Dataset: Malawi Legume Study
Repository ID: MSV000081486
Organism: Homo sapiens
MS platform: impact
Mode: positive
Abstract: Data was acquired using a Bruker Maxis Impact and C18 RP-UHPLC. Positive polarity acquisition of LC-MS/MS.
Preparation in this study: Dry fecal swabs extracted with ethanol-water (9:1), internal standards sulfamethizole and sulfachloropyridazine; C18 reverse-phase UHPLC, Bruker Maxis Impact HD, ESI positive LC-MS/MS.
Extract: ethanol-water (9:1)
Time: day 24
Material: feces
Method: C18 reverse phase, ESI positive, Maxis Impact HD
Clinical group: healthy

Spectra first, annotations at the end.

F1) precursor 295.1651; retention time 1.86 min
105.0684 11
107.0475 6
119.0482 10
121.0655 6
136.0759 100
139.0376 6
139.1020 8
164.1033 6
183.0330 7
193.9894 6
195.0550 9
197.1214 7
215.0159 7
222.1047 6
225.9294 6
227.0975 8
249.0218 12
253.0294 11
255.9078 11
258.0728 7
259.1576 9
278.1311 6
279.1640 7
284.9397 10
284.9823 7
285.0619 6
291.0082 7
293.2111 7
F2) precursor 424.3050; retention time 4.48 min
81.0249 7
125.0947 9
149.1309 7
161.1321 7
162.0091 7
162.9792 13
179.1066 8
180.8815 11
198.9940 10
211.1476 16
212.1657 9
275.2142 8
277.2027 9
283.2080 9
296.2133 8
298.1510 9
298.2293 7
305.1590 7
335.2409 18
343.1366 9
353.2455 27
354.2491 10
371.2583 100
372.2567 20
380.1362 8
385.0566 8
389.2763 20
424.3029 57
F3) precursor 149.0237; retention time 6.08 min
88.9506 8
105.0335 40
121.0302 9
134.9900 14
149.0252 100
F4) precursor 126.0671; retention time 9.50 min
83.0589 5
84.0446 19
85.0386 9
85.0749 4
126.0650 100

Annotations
F1 (295.1651): Likely formula C15H22N2O4 ([M+H]+, ion C15H23N2O4+).
Annotated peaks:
- 119.0482 C8H7O+
- 121.0655 C8H9O+
- 136.0759 C8H10NO+
F2 (424.3050): Ion formula C24H42NO5+; adduct and structure open.
Structure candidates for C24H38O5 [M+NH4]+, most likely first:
- 3-alpha-7-beta-12-keto, CC(CCC(=O)O)C1CCC2C3C(O)CC4CC(O)CCC4(C)C3CC(=O)C12C 26%
- 7-Ketodeoxycholic acid, CC(CCC(=O)O)C1CCC2C3C(=O)CC4CC(O)CCC4(C)C3CC(O)C12C 12%
- 3beta,7alpha,12alpha-Trihydroxychol-5-en-24-oic Acid, CC(CCC(=O)O)C1CCC2C3C(O)C=C4CC(O)CCC4(C)C3CC(O)C12C 4%
- 3-Dehydrocholic acid, CC(CCC(=O)O)C1CCC2C3C(O)CC4CC(=O)CCC4(C)C3CC(O)C12C 3%
- none of these 55%
Annotated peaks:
- 161.1321 C12H17+
- 179.1066 C11H15O2+
- 211.1476 C16H19+
- 212.1657 C12H22NO2+
- 277.2027 C14H29O5+
- 353.2455 C24H33O2+ loss of H9NO3
- 371.2583 C24H35O3+ loss of 2 H2O + NH3
- 424.3029 C24H42NO5+ (precursor)
F3 (149.0237): Ion formula C8H5O3+; adduct and structure open. Estimated probability 0.95.
Annotated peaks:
- 105.0335 C7H5O+ loss of CO2
- 149.0252 C8H5O3+ (precursor)
F4 (126.0671): Ion formula C5H8N3O+; adduct and structure open.
Annotated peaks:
- 84.0446 C4H6NO+ loss of CH2N2
- 85.0386 C3H5N2O+ loss of C2H3N
- 126.0650 C5H8N3O+ (precursor)
